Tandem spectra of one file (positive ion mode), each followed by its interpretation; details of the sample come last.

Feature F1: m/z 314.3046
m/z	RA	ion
57.070	24	C4H9+
60.045	100	C2H6NO+
69.070	9	C5H9+
71.086	11	C5H11+
81.070	28	C6H9+
83.086	11	C6H11+
95.086	32	C7H11+
266.285	29	C18H36N+
296.294	87	C19H38NO+
314.308	30	C19H40NO2+ (precursor)
Likely formula C19H39NO2 ([M+H]+, ion C19H40NO2+). Class: Organooxygen compounds. Confidence 0.84. It comes off at 6.2 min.

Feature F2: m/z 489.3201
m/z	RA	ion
119.085	9	C9H11+
145.101	10	C11H13+
161.133	11	C12H17+
185.132	19	C14H17+
187.147	7	C14H19+
199.148	9	C15H19+
247.169	8	C16H23O2+
443.316	7	C28H43O4+
471.311	8	C29H43O5+
489.318	100	C29H45O6+ (precursor)
The ion is C29H45O6+. Confidence 0.96. It comes off at 4.1 min.

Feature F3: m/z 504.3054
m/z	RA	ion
75.060	5
120.966	22
195.003	24	C3H9NaO6P+
313.803	6
341.304	47	C21H41O3+
443.254	24	C21H41NaO6P+
461.264	100	C21H43NaO7P+
504.303	10	C23H48NNaO7P+ (precursor)
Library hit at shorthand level: LPE 18:0 | C23H48NO7P | [M+Na]+. Class: lysophosphatidylethanolamine. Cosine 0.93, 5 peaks. It comes off at 6.8 min.

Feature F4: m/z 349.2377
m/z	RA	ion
81.070	12	C6H9+
95.085	10	C7H11+
105.070	8	C8H9+
133.101	14	C10H13+
147.116	10	C11H15+
157.101	5	C12H13+
159.117	16	C12H15+
295.205	14	C21H27O+
313.216	12	C21H29O2+
349.240	100	C21H33O4+ (precursor)
Level 3: related to the [M+H-H2O]+ ion of cholic acid, CC(CCC(=O)O)C1CCC2C3C(O)CC4CC(O)CCC4(C)C3CC(O)C12C, with -C3H6 (-42.0470 Da). Ion formula C21H33O4+. The formula is firmer than the structure. It comes off at 2.9 min.

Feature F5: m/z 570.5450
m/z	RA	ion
60.045	64	C2H6NO+
67.054	28	C5H7+
69.070	27	C5H9+
81.070	38	C6H9+
95.086	38	C7H11+
266.283	41	C18H36N+
284.294	75	C18H38NO+
298.310	31	C19H40NO+
534.526	27	C35H68NO2+
552.534	100	C35H70NO3+
Likely formula C35H71NO4 ([M+H]+, ion C35H72NO4+). Class: Sphingolipids. Confidence 0.98. It comes off at 10.2 min.

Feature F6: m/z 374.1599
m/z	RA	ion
101.060	24	C5H9O2+
107.049	100	C7H7O+
118.086	40	C5H12NO2+
137.023	16	C7H5O3+
147.044	19	C9H7O2+
218.117	7	C13H16NO2+
236.129	15	C13H18NO3+
250.107	16	C13H16NO4+
267.109	13	C13H17NO5+•
374.159	51	C20H24NO6+ (precursor)
Best ion formula, uncertain: C20H24NO6+. Confidence 0.68. It comes off at 2.6 min.

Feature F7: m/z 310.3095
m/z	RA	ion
50.049	5
55.055	6	C4H7+
56.050	9	C3H6N+
62.899	5
248.754	7
280.299	9	C19H38N+
292.298	12	C20H38N+
310.309	100	C20H40NO+ (precursor)
The ion is C20H40NO+. Confidence 0.98. It comes off at 6.7 min.

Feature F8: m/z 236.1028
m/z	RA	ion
101.059	6	C5H9O2+
105.070	66	C8H9+
117.869	6
134.096	9	C9H12N+
136.076	6	C8H10NO+
137.107	24	C8H13N2+
190.123	6
211.891	6
218.093	100	C11H12N3O2+
236.103	95	C11H14N3O3+ (precursor)
Likely formula C11H13N3O3 ([M+H]+, ion C11H14N3O3+). Confidence 0.85. It comes off at 0.9 min.

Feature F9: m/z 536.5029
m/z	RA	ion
252.269	14	C17H34N+
264.269	100	C18H34N+
279.301	7
282.279	55	C18H36NO+
299.306	8
532.937	6
[M+H]+ of Cer 18:1;O2/16:1, C34H65NO3 (rule-based lipid annotation). Double-bond positions are not determined. It comes off at 10.1 min.

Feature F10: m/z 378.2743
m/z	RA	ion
69.946	4
84.081	5	C5H10N+
86.096	92	C5H12N+
98.096	39	C6H12N+
113.994	5
115.123	8	C6H15N2+
116.107	100	C6H14NO+
133.133	65	C6H17N2O+
218.155	11
378.276	54	C21H36N3O3+ (precursor)
Likely formula C21H35N3O3 ([M+H]+, ion C21H36N3O3+). Confidence 0.98. It comes off at 3.4 min.

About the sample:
Organism: Rattus
Acquired on: Q Exactive
Preparation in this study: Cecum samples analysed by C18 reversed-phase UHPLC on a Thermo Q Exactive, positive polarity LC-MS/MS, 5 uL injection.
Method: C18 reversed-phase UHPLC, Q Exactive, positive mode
Material: cecum
Data set: SEED - Rat Cecum
Keywords: SEED, CMI, rat, cecum
